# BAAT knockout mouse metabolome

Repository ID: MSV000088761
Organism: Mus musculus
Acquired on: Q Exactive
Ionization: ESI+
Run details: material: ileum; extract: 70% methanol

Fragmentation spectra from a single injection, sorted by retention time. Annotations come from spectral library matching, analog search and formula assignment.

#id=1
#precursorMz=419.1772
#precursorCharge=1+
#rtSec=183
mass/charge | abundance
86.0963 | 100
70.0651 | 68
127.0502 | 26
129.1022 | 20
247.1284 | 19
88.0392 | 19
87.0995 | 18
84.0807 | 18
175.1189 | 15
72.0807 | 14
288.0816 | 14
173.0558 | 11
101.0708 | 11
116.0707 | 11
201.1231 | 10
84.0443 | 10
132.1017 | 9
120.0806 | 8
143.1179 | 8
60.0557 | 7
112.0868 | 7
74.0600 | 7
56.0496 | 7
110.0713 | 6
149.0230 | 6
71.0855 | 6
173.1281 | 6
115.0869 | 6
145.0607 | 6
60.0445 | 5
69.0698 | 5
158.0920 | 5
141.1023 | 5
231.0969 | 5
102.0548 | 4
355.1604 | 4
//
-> Likely formula C16H26N4O9 ([M+H]+, ion C16H27N4O9+). Likely class: Polypeptides.
Fragment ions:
- m/z 355.1604 C15H23N4O6+ (CH2O2 + H2O lost)
- m/z 288.0816 C10H14N3O7+
- m/z 247.1284 C10H19N2O5+
- m/z 231.0969 C9H15N2O5+
- m/z 201.1231 C9H17N2O3+
- m/z 175.1189 C6H15N4O2+
- m/z 173.1281 C8H17N2O2+
- m/z 173.0558 C6H9N2O4+
- m/z 158.0920 C6H12N3O2+
- m/z 149.0230 C8H5O3+
- m/z 145.0607 C5H9N2O3+
- m/z 143.1179 C7H15N2O+
- m/z 141.1023 C7H13N2O+
- m/z 132.1017 C6H14NO2+
- m/z 129.1022 C6H13N2O+
- m/z 127.0502 C5H7N2O2+
- m/z 120.0806 C8H10N+
- m/z 116.0707 C5H10NO2+
- m/z 115.0869 C5H11N2O+
- m/z 112.0868 C5H10N3+
- m/z 110.0713 C5H8N3+
- m/z 102.0548 C4H8NO2+
- m/z 101.0708 C4H9N2O+
- m/z 88.0392 C3H6NO2+
- m/z 86.0963 C5H12N+
- m/z 84.0807 C5H10N+
- m/z 84.0443 C4H6NO+
- m/z 74.0600 C3H8NO+
- m/z 72.0807 C4H10N+
- m/z 71.0855 C5H11+
- m/z 70.0651 C4H8N+
- m/z 69.0698 C5H9+
- m/z 60.0445 C2H6NO+
- m/z 56.0496 C3H6N+
Chance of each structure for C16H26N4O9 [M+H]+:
- CCC(C)C(NC(=O)C(CC(=O)O)NC(=O)C(CC(=O)O)NC(=O)CN)C(=O)O (in silico), p=0.08
- CC(C)CC(NC(=O)C(CC(=O)O)NC(=O)C(CC(=O)O)NC(=O)CN)C(=O)O (in silico), p=0.06
- not listed, p=0.86

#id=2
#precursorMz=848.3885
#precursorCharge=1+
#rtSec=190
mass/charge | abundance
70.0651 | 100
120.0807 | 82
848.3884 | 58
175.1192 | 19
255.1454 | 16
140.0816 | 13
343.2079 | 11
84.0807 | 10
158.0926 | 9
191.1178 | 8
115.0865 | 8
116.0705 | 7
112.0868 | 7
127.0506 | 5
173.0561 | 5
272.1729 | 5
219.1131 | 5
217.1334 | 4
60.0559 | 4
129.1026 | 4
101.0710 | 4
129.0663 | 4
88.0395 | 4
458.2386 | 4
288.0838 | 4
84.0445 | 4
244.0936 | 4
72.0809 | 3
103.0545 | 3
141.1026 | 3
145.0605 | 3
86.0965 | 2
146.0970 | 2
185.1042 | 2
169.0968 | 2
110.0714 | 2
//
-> Likely formula C36H53N11O13 ([M+H]+, ion C36H54N11O13+).
Fragment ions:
- m/z 848.3884 C36H54N11O13+ precursor
- m/z 255.1454 C11H19N4O3+
- m/z 219.1131 C12H15N2O2+
- m/z 217.1334 C13H17N2O+
- m/z 191.1178 C11H15N2O+
- m/z 175.1192 C6H15N4O2+
- m/z 158.0926 C6H12N3O2+
- m/z 140.0816 C6H10N3O+
- m/z 129.1026 C6H13N2O+
- m/z 129.0663 C5H9N2O2+
- m/z 127.0506 C5H7N2O2+
- m/z 120.0807 C8H10N+
- m/z 116.0705 C5H10NO2+
- m/z 115.0865 C5H11N2O+
- m/z 112.0868 C5H10N3+
- m/z 101.0710 C4H9N2O+
- m/z 88.0395 C3H6NO2+
- m/z 84.0807 C5H10N+
- m/z 70.0651 C4H8N+

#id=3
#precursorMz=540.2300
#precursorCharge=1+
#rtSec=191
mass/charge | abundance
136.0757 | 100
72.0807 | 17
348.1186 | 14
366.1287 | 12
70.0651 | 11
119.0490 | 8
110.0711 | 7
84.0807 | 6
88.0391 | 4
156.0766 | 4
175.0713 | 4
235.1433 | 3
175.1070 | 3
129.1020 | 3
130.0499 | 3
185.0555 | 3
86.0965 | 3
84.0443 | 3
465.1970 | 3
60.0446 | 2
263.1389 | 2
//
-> Likely formula C23H33N5O10 ([M+H]+, ion C23H34N5O10+).
Fragment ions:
- m/z 366.1287 C16H20N3O7+
- m/z 348.1186 C16H18N3O6+
- m/z 136.0757 C8H10NO+
- m/z 119.0490 C8H7O+
- m/z 110.0711 C5H8N3+
- m/z 88.0391 C3H6NO2+
- m/z 84.0807 C5H10N+
- m/z 72.0807 C4H10N+
- m/z 70.0651 C4H8N+

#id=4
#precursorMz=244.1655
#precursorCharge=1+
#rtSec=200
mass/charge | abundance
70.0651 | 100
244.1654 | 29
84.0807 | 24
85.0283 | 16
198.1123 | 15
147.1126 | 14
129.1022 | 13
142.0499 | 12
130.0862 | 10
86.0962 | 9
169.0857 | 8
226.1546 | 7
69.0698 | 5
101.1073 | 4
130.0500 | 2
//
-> Ion formula C11H22N3O3+; adduct and structure open.
Fragment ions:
- m/z 244.1654 C11H22N3O3+ precursor
- m/z 226.1546 C11H20N3O2+ (H2O lost)
- m/z 198.1123 C10H16NO3+ (CH6N2 lost)
- m/z 169.0857 C9H13O3+ (C2H9N3 lost)
- m/z 147.1126 C6H15N2O2+ (C5H7NO lost)
- m/z 142.0499 C6H8NO3+
- m/z 130.0862 C6H12NO2+
- m/z 129.1022 C6H13N2O+
- m/z 86.0962 C5H12N+
- m/z 85.0283 C4H5O2+
- m/z 84.0807 C5H10N+
- m/z 70.0651 C4H8N+
- m/z 69.0698 C5H9+

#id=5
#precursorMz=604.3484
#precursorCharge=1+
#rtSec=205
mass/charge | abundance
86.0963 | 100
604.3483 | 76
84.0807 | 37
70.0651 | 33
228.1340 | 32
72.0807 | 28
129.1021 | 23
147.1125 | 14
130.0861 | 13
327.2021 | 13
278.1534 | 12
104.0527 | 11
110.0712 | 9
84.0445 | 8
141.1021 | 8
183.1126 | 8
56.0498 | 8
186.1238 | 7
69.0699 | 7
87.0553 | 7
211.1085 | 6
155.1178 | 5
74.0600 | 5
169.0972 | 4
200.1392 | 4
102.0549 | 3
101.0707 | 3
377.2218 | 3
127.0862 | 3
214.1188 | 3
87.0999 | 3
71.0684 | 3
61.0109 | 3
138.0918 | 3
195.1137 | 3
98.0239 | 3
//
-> Likely formula C26H49N7O7S ([M+H]+, ion C26H50N7O7S+).
Fragment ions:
- m/z 604.3483 C26H50N7O7S+ precursor
- m/z 327.2021 C15H27N4O4+
- m/z 228.1340 C10H18N3O3+
- m/z 211.1085 C10H15N2O3+
- m/z 200.1392 C9H18N3O2+
- m/z 186.1238 C8H16N3O2+
- m/z 183.1126 C9H15N2O2+
- m/z 169.0972 C8H13N2O2+
- m/z 155.1178 C8H15N2O+
- m/z 147.1125 C6H15N2O2+
- m/z 141.1021 C7H13N2O+
- m/z 130.0861 C6H12NO2+
- m/z 129.1021 C6H13N2O+
- m/z 110.0712 C5H8N3+
- m/z 104.0527 C4H10NS+
- m/z 87.0553 C3H7N2O+
- m/z 86.0963 C5H12N+
- m/z 84.0807 C5H10N+
- m/z 84.0445 C4H6NO+
- m/z 74.0600 C3H8NO+
- m/z 72.0807 C4H10N+
- m/z 70.0651 C4H8N+
- m/z 69.0699 C5H9+
- m/z 56.0498 C3H6N+

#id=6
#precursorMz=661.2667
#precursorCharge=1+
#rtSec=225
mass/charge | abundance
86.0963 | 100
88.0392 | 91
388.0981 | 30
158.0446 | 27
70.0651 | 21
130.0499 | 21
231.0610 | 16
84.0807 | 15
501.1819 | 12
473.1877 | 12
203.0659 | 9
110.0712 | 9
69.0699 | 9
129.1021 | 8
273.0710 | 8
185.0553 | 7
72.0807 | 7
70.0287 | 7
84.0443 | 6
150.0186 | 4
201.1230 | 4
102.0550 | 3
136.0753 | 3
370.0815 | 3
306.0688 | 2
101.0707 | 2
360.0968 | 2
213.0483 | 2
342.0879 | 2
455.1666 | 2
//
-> Likely formula C26H40N6O14 ([M+H]+, ion C26H41N6O14+).
Fragment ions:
- m/z 501.1819 C20H29N4O11+
- m/z 388.0981 C14H18N3O10+
- m/z 273.0710 C10H13N2O7+
- m/z 231.0610 C8H11N2O6+
- m/z 203.0659 C7H11N2O5+
- m/z 201.1230 C9H17N2O3+
- m/z 185.0553 C7H9N2O4+
- m/z 158.0446 C6H8NO4+
- m/z 150.0186 C7H4NO3+
- m/z 130.0499 C5H8NO3+
- m/z 129.1021 C6H13N2O+
- m/z 110.0712 C5H8N3+
- m/z 88.0392 C3H6NO2+
- m/z 86.0963 C5H12N+
- m/z 84.0807 C5H10N+
- m/z 84.0443 C4H6NO+
- m/z 72.0807 C4H10N+
- m/z 70.0651 C4H8N+
- m/z 70.0287 C3H4NO+
- m/z 69.0699 C5H9+
Chance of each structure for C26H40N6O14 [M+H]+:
- CCC(C)C(NC(=O)C(CC(=O)O)NC(=O)C(CC(=O)O)NC(=O)C(CC(=O)O)NC(C)=O)C(=O)NC(C)C(=O)NC(C)C(=O)O (in silico), p=0.20
- not listed, p=0.80

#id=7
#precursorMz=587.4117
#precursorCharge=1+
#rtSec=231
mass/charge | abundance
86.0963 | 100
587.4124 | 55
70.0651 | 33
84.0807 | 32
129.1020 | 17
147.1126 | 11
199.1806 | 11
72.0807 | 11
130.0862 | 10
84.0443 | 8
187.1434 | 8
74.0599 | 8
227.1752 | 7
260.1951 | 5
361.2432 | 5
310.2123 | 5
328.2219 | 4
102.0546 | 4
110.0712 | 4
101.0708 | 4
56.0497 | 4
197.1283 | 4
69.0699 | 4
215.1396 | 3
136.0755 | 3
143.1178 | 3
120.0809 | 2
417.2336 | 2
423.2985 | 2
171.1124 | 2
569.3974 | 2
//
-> Likely formula C28H54N6O7 ([M+H]+, ion C28H55N6O7+).
Fragment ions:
- m/z 587.4124 C28H55N6O7+ precursor
- m/z 361.2432 C16H33N4O5+
- m/z 328.2219 C16H30N3O4+
- m/z 310.2123 C16H28N3O3+
- m/z 227.1752 C12H23N2O2+
- m/z 199.1806 C11H23N2O+
- m/z 187.1434 C9H19N2O2+
- m/z 147.1126 C6H15N2O2+
- m/z 130.0862 C6H12NO2+
- m/z 129.1020 C6H13N2O+
- m/z 110.0712 C5H8N3+
- m/z 102.0546 C4H8NO2+
- m/z 101.0708 C4H9N2O+
- m/z 86.0963 C5H12N+
- m/z 84.0807 C5H10N+
- m/z 84.0443 C4H6NO+
- m/z 74.0599 C3H8NO+
- m/z 72.0807 C4H10N+
- m/z 70.0651 C4H8N+

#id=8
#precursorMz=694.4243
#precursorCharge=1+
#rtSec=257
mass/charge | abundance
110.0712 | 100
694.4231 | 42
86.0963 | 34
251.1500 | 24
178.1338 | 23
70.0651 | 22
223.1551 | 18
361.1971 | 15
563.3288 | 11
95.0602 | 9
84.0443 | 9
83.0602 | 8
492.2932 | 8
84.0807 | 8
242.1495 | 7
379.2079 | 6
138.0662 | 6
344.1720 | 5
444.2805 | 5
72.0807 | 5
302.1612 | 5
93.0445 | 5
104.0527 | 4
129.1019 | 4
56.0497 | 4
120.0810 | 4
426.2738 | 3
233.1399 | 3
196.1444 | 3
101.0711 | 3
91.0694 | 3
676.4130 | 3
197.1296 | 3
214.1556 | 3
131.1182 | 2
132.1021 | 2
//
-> Likely formula C32H55N9O8 ([M+H]+, ion C32H56N9O8+).
Fragment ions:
- m/z 694.4231 C32H56N9O8+ precursor
- m/z 563.3288 C26H43N8O6+
- m/z 492.2932 C23H38N7O5+
- m/z 444.2805 C20H38N5O6+
- m/z 344.1720 C17H22N5O3+
- m/z 302.1612 C15H20N5O2+
- m/z 251.1500 C12H19N4O2+
- m/z 242.1495 C11H20N3O3+
- m/z 223.1551 C11H19N4O+
- m/z 178.1338 C10H16N3+
- m/z 138.0662 C6H8N3O+
- m/z 129.1019 C6H13N2O+
- m/z 110.0712 C5H8N3+
- m/z 95.0602 C5H7N2+
- m/z 93.0445 C5H5N2+
- m/z 86.0963 C5H12N+
- m/z 84.0807 C5H10N+
- m/z 84.0443 C4H6NO+
- m/z 83.0602 C4H7N2+
- m/z 72.0807 C4H10N+
- m/z 70.0651 C4H8N+

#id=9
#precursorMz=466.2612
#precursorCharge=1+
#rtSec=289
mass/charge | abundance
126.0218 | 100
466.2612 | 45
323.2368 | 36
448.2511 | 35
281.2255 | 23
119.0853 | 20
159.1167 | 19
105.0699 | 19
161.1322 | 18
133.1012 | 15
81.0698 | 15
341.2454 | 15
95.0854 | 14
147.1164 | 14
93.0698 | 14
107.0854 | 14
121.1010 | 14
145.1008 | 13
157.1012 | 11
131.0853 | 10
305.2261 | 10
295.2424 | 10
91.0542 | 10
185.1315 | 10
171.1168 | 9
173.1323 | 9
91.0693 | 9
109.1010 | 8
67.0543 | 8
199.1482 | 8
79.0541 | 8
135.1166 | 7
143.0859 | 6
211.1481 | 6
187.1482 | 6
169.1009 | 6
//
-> Ion formula C25H40NO5S+; adduct and structure open. Likely class: Steroids and steroid derivatives.
Fragment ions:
- m/z 466.2612 C25H40NO5S+ precursor
- m/z 448.2511 C25H38NO4S+ (H2O lost)
- m/z 323.2368 C23H31O+
- m/z 305.2261 C23H29+
- m/z 295.2424 C22H31+
- m/z 281.2255 C21H29+
- m/z 211.1481 C16H19+
- m/z 199.1482 C15H19+
- m/z 187.1482 C14H19+
- m/z 185.1315 C14H17+
- m/z 173.1323 C13H17+
- m/z 171.1168 C13H15+
- m/z 169.1009 C13H13+
- m/z 161.1322 C12H17+
- m/z 159.1167 C12H15+
- m/z 157.1012 C12H13+
- m/z 147.1164 C11H15+
- m/z 145.1008 C11H13+
- m/z 143.0859 C11H11+
- m/z 135.1166 C10H15+
- m/z 133.1012 C10H13+
- m/z 131.0853 C10H11+
- m/z 126.0218 C2H8NO3S+
- m/z 121.1010 C9H13+
- m/z 119.0853 C9H11+
- m/z 109.1010 C8H13+
- m/z 107.0854 C8H11+
- m/z 105.0699 C8H9+
- m/z 95.0854 C7H11+
- m/z 93.0698 C7H9+
- m/z 91.0542 C7H7+
- m/z 81.0698 C6H9+
- m/z 79.0541 C6H7+
- m/z 67.0543 C5H7+

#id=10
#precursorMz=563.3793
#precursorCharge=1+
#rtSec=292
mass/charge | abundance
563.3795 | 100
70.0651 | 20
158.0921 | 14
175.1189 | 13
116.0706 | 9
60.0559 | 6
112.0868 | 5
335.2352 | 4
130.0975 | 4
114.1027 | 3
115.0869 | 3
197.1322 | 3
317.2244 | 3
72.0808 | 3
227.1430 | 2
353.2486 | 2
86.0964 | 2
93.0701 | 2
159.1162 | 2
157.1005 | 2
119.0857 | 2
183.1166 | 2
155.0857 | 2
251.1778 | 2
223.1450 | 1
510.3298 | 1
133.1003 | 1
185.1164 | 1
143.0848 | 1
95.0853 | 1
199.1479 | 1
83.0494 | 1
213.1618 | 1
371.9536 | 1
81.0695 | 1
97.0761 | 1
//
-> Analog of Arg-CA (CC(CCC(=O)NC(CCCN=C(N)N)C(=O)O)C1CCC2C3C(O)CC4CC(O)CCC4(C)C3CC(O)C12C); mass difference -2.0157, -H2. (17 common, 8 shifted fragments) Likely C30H50N4O6, observed as [M+H]+. Probably two fewer hydrogens (one more ring or double bond); the site is not known. The scaffold is a hypothesis.
Fragment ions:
- m/z 563.3795 C30H51N4O6+ precursor
- m/z 227.1430 C16H19O+
- m/z 199.1479 C15H19+
- m/z 197.1322 C15H17+
- m/z 183.1166 C14H15+
- m/z 175.1189 C6H15N4O2+
- m/z 159.1162 C12H15+
- m/z 158.0921 C6H12N3O2+
- m/z 157.1005 C12H13+
- m/z 143.0848 C11H11+
- m/z 133.1003 C10H13+
- m/z 130.0975 C5H12N3O+
- m/z 119.0857 C9H11+
- m/z 116.0706 C5H10NO2+
- m/z 115.0869 C5H11N2O+
- m/z 114.1027 C5H12N3+
- m/z 112.0868 C5H10N3+
- m/z 97.0761 C5H9N2+
- m/z 95.0853 C7H11+
- m/z 93.0701 C7H9+
- m/z 83.0494 C5H7O+
- m/z 81.0695 C6H9+
- m/z 72.0808 C4H10N+
- m/z 70.0651 C4H8N+

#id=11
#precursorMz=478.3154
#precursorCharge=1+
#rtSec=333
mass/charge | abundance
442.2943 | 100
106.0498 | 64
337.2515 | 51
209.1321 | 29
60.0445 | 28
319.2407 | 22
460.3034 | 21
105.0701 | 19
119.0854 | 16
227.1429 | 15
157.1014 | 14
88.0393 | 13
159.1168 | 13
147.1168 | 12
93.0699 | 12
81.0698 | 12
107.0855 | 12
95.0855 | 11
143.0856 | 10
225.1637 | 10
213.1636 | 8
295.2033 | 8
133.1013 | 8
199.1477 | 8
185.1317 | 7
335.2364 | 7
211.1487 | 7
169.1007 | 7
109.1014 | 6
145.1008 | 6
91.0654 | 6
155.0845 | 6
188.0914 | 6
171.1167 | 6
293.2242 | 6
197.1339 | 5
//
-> Level 2: Ser-CA | C27H45NO7 | [M+H-H2O]+ | CC(CCC(=O)NC(CO)C(=O)O)C1CCC2C3C(O)CC4CC(O)CCC4(C)C3CC(O)C12C.
Fragment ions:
- m/z 442.2943 C27H40NO4+ (2 H2O lost)
- m/z 337.2515 C24H33O+
- m/z 319.2407 C24H31+
- m/z 227.1429 C16H19O+
- m/z 225.1637 C17H21+
- m/z 213.1636 C16H21+
- m/z 211.1487 C16H19+
- m/z 209.1321 C16H17+
- m/z 199.1477 C15H19+
- m/z 188.0914 C8H14NO4+ (*C(C)CCC(=O)NC(CO)C(=O)O)
- m/z 185.1317 C14H17+
- m/z 171.1167 C13H15+
- m/z 159.1168 C12H15+
- m/z 157.1014 C12H13+
- m/z 147.1168 C11H15+
- m/z 145.1008 C11H13+
- m/z 133.1013 C10H13+
- m/z 119.0854 C9H11+
- m/z 109.1014 C8H13+
- m/z 107.0855 C8H11+
- m/z 106.0498 C3H8NO3+
- m/z 105.0701 C8H9+
- m/z 95.0855 C7H11+
- m/z 88.0393 C3H6NO2+
- m/z 81.0698 C6H9+
- m/z 60.0445 C2H6NO+

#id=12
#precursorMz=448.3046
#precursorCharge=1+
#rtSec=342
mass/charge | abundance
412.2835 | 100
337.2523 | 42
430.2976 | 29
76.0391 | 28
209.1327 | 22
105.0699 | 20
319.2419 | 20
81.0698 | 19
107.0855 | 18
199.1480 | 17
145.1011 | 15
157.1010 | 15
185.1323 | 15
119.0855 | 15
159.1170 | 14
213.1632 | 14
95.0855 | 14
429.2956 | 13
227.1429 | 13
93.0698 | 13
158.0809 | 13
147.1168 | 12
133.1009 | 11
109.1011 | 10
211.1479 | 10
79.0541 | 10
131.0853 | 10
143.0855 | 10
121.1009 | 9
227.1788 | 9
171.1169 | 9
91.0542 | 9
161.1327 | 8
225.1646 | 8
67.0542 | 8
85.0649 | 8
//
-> [M+H-H2O]+ of glycocholic acid (C26H43NO6); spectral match. CC(CCC(O)=NCC(=O)O)C1CCC2C3C(O)CC4CC(O)CCC4(C)C3CC(O)C12C.
Fragment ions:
- m/z 412.2835 C26H38NO3+ (2 H2O lost)
- m/z 337.2523 C24H33O+
- m/z 319.2419 C24H31+
- m/z 227.1788 C17H23+
- m/z 227.1429 C16H19O+
- m/z 213.1632 C16H21+
- m/z 211.1479 C16H19+
- m/z 209.1327 C16H17+
- m/z 199.1480 C15H19+
- m/z 185.1323 C14H17+
- m/z 171.1169 C13H15+
- m/z 161.1327 C12H17+
- m/z 159.1170 C12H15+
- m/z 158.0809 C7H12NO3+ (*C(C)CCC(O)=NCC(=O)O)
- m/z 157.1010 C12H13+
- m/z 147.1168 C11H15+
- m/z 145.1011 C11H13+
- m/z 143.0855 C11H11+
- m/z 133.1009 C10H13+
- m/z 131.0853 C10H11+
- m/z 121.1009 C9H13+
- m/z 119.0855 C9H11+
- m/z 109.1011 C8H13+
- m/z 107.0855 C8H11+
- m/z 105.0699 C8H9+
- m/z 95.0855 C7H11+
- m/z 93.0698 C7H9+
- m/z 91.0542 C7H7+
- m/z 85.0649 C5H9O+
- m/z 81.0698 C6H9+
- m/z 79.0541 C6H7+
- m/z 76.0391 C2H6NO2+
- m/z 67.0542 C5H7+

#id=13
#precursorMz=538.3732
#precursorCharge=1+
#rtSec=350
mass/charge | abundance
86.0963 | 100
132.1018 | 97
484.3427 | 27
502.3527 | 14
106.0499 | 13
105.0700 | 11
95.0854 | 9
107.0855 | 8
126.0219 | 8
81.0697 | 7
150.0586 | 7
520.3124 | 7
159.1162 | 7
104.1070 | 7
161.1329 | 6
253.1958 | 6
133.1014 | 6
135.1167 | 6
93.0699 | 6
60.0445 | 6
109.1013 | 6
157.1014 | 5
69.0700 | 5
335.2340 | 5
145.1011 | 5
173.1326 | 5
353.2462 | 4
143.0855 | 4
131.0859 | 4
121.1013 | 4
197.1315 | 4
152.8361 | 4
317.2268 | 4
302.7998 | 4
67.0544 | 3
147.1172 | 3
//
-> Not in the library, but it fragments like Ile/Leu-gMCA (CCC(C)C(NC(=O)CCC(C)C1CCC2C3C(O)C(O)C4CC(O)CCC4(C)C3CCC12C)C(=O)O) offset by +15.9949 = +O. (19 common, 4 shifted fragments) Formula C30H51NO7, [M+H]+. The formula is firmer than the structure.
Fragment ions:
- m/z 502.3527 C30H48NO5+ (2 H2O lost)
- m/z 484.3427 C30H46NO4+ (3 H2O lost)
- m/z 197.1315 C15H17+
- m/z 173.1326 C13H17+
- m/z 161.1329 C12H17+
- m/z 159.1162 C12H15+
- m/z 157.1014 C12H13+
- m/z 147.1172 C11H15+
- m/z 145.1011 C11H13+
- m/z 135.1167 C10H15+
- m/z 133.1014 C10H13+
- m/z 132.1018 C6H14NO2+
- m/z 131.0859 C10H11+
- m/z 121.1013 C9H13+
- m/z 109.1013 C8H13+
- m/z 107.0855 C8H11+
- m/z 105.0700 C8H9+
- m/z 95.0854 C7H11+
- m/z 93.0699 C7H9+
- m/z 86.0963 C5H12N+
- m/z 81.0697 C6H9+

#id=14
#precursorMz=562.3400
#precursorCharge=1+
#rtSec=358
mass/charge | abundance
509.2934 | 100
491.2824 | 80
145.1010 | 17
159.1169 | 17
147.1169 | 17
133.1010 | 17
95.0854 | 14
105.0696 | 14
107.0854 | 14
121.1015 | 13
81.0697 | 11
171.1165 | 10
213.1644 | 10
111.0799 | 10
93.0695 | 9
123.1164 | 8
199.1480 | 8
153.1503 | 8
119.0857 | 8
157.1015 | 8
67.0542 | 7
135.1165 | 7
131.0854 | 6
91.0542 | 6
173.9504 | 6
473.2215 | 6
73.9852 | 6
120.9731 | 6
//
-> Likely formula C28H48O8S ([M+NH4]+, ion C28H52NO8S+).
Fragment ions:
- m/z 509.2934 C28H45O6S+ (2 H2O + NH3 lost)
- m/z 491.2824 C28H43O5S+ (H9NO3 lost)
- m/z 213.1644 C16H21+
- m/z 199.1480 C15H19+
- m/z 171.1165 C13H15+
- m/z 159.1169 C12H15+
- m/z 157.1015 C12H13+
- m/z 147.1169 C11H15+
- m/z 145.1010 C11H13+
- m/z 135.1165 C10H15+
- m/z 133.1010 C10H13+
- m/z 131.0854 C10H11+
- m/z 123.1164 C9H15+
- m/z 121.1015 C9H13+
- m/z 119.0857 C9H11+
- m/z 111.0799 C7H11O+
- m/z 107.0854 C8H11+
- m/z 105.0696 C8H9+
- m/z 95.0854 C7H11+
- m/z 93.0695 C7H9+
- m/z 91.0542 C7H7+
- m/z 81.0697 C6H9+
- m/z 67.0542 C5H7+

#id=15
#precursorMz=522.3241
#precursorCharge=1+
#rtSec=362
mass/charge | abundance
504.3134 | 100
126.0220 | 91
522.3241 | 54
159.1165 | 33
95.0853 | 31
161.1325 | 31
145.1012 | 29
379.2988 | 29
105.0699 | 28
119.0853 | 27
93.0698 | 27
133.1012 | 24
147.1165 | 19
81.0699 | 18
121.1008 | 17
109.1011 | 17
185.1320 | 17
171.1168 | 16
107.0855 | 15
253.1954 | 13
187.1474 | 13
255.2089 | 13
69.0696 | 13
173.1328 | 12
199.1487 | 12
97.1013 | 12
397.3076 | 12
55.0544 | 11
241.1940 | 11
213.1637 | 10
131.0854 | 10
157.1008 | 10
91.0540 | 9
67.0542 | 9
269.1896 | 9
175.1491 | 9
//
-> Ion formula C29H48NO5S+; adduct and structure open.
Fragment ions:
- m/z 522.3241 C29H48NO5S+ precursor
- m/z 504.3134 C29H46NO4S+ (H2O lost)
- m/z 379.2988 C27H39O+
- m/z 269.1896 C19H25O+
- m/z 253.1954 C19H25+
- m/z 241.1940 C18H25+
- m/z 213.1637 C16H21+
- m/z 199.1487 C15H19+
- m/z 187.1474 C14H19+
- m/z 185.1320 C14H17+
- m/z 173.1328 C13H17+
- m/z 171.1168 C13H15+
- m/z 161.1325 C12H17+
- m/z 159.1165 C12H15+
- m/z 157.1008 C12H13+
- m/z 147.1165 C11H15+
- m/z 145.1012 C11H13+
- m/z 133.1012 C10H13+
- m/z 131.0854 C10H11+
- m/z 126.0220 C2H8NO3S+
- m/z 121.1008 C9H13+
- m/z 119.0853 C9H11+
- m/z 109.1011 C8H13+
- m/z 107.0855 C8H11+
- m/z 105.0699 C8H9+
- m/z 97.1013 C7H13+
- m/z 95.0853 C7H11+
- m/z 93.0698 C7H9+
- m/z 91.0540 C7H7+
- m/z 81.0699 C6H9+
- m/z 69.0696 C5H9+
- m/z 67.0542 C5H7+
- m/z 55.0544 C4H7+

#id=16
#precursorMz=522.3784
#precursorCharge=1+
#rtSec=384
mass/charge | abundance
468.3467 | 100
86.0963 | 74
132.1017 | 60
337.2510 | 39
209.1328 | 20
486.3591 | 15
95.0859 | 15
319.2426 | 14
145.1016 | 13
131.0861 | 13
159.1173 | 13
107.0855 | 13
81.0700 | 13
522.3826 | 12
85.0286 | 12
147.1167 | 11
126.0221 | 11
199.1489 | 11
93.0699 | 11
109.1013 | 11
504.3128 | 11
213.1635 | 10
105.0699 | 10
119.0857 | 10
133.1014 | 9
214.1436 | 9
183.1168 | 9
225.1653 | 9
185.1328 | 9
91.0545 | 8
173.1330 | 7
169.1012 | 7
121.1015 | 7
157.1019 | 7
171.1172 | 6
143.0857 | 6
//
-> [M+H]+ of C30H51NO6: Leucocholic acid, CC(C)CC(NC(=O)CCC(C)C1CCC2C3C(O)CC4CC(O)CCC4(C)C3CC(O)C12C)C(=O)O, or an isomer much like it.
Fragment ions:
- m/z 522.3826 C30H52NO6+ precursor
- m/z 486.3591 C30H48NO4+ (2 H2O lost)
- m/z 468.3467 C30H46NO3+ (3 H2O lost)
- m/z 214.1436 C11H20NO3+
- m/z 213.1635 C16H21+
- m/z 209.1328 C16H17+
- m/z 199.1489 C15H19+
- m/z 185.1328 C14H17+
- m/z 183.1168 C14H15+
- m/z 173.1330 C13H17+
- m/z 171.1172 C13H15+
- m/z 169.1012 C13H13+
- m/z 159.1173 C12H15+
- m/z 157.1019 C12H13+
- m/z 147.1167 C11H15+
- m/z 145.1016 C11H13+
- m/z 143.0857 C11H11+
- m/z 133.1014 C10H13+
- m/z 132.1017 C6H14NO2+
- m/z 131.0861 C10H11+
- m/z 121.1015 C9H13+
- m/z 119.0857 C9H11+
- m/z 109.1013 C8H13+
- m/z 107.0855 C8H11+
- m/z 105.0699 C8H9+
- m/z 95.0859 C7H11+
- m/z 93.0699 C7H9+
- m/z 91.0545 C7H7+
- m/z 86.0963 C5H12N+
- m/z 85.0286 C4H5O2+
- m/z 81.0700 C6H9+

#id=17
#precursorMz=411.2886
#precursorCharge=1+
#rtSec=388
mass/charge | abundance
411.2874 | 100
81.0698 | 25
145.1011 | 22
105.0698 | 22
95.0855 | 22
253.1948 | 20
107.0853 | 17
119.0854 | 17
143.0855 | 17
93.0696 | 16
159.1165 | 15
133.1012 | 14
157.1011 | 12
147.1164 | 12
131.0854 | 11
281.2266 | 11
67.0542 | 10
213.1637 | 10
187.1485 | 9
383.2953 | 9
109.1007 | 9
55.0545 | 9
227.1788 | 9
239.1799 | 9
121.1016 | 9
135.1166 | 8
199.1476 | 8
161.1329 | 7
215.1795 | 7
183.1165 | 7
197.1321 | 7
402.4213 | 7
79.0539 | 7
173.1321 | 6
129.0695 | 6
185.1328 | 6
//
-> Ion formula C27H39O3+; adduct and structure open.
Fragment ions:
- m/z 411.2874 C27H39O3+ precursor
- m/z 383.2953 C26H39O2+ (CO lost)
- m/z 281.2266 C21H29+
- m/z 253.1948 C19H25+
- m/z 239.1799 C18H23+
- m/z 227.1788 C17H23+
- m/z 215.1795 C16H23+
- m/z 213.1637 C16H21+
- m/z 199.1476 C15H19+
- m/z 197.1321 C15H17+
- m/z 187.1485 C14H19+
- m/z 185.1328 C14H17+
- m/z 183.1165 C14H15+
- m/z 173.1321 C13H17+
- m/z 161.1329 C12H17+
- m/z 159.1165 C12H15+
- m/z 157.1011 C12H13+
- m/z 147.1164 C11H15+
- m/z 145.1011 C11H13+
- m/z 143.0855 C11H11+
- m/z 135.1166 C10H15+
- m/z 133.1012 C10H13+
- m/z 131.0854 C10H11+
- m/z 129.0695 C10H9+
- m/z 121.1016 C9H13+
- m/z 119.0854 C9H11+
- m/z 109.1007 C8H13+
- m/z 107.0853 C8H11+
- m/z 105.0698 C8H9+
- m/z 95.0855 C7H11+
- m/z 93.0696 C7H9+
- m/z 81.0698 C6H9+
- m/z 79.0539 C6H7+
- m/z 67.0542 C5H7+
- m/z 55.0545 C4H7+

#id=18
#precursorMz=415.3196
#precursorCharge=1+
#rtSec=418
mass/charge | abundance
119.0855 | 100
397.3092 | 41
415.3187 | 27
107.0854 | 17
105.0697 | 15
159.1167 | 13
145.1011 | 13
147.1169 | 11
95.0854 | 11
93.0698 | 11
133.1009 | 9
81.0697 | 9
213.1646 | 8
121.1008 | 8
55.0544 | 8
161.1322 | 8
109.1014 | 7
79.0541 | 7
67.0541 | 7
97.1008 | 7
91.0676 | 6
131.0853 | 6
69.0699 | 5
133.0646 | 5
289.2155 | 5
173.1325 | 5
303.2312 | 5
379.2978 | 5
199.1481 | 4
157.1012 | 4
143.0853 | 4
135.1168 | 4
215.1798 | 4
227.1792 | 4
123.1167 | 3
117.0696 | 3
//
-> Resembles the [M+H-H2O]+ spectrum of a known compound (CCOC(=O)CCC(C)C1CCC2C3CCC4CC(O)CCC4(C)C3CC(O)C12C, m/z 403.3207); the precursor differs by +C. 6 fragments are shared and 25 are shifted. Ion formula C27H43O3+. The formula is firmer than the structure.
Fragment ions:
- m/z 415.3187 C27H43O3+ precursor
- m/z 397.3092 C27H41O2+ (H2O lost)
- m/z 227.1792 C17H23+
- m/z 215.1798 C16H23+
- m/z 213.1646 C16H21+
- m/z 199.1481 C15H19+
- m/z 173.1325 C13H17+
- m/z 161.1322 C12H17+
- m/z 159.1167 C12H15+
- m/z 157.1012 C12H13+
- m/z 147.1169 C11H15+
- m/z 145.1011 C11H13+
- m/z 143.0853 C11H11+
- m/z 135.1168 C10H15+
- m/z 133.1009 C10H13+
- m/z 131.0853 C10H11+
- m/z 123.1167 C9H15+
- m/z 121.1008 C9H13+
- m/z 119.0855 C9H11+
- m/z 117.0696 C9H9+
- m/z 109.1014 C8H13+
- m/z 107.0854 C8H11+
- m/z 105.0697 C8H9+
- m/z 95.0854 C7H11+
- m/z 93.0698 C7H9+
- m/z 81.0697 C6H9+
- m/z 79.0541 C6H7+
- m/z 69.0699 C5H9+
- m/z 67.0541 C5H7+
- m/z 55.0544 C4H7+
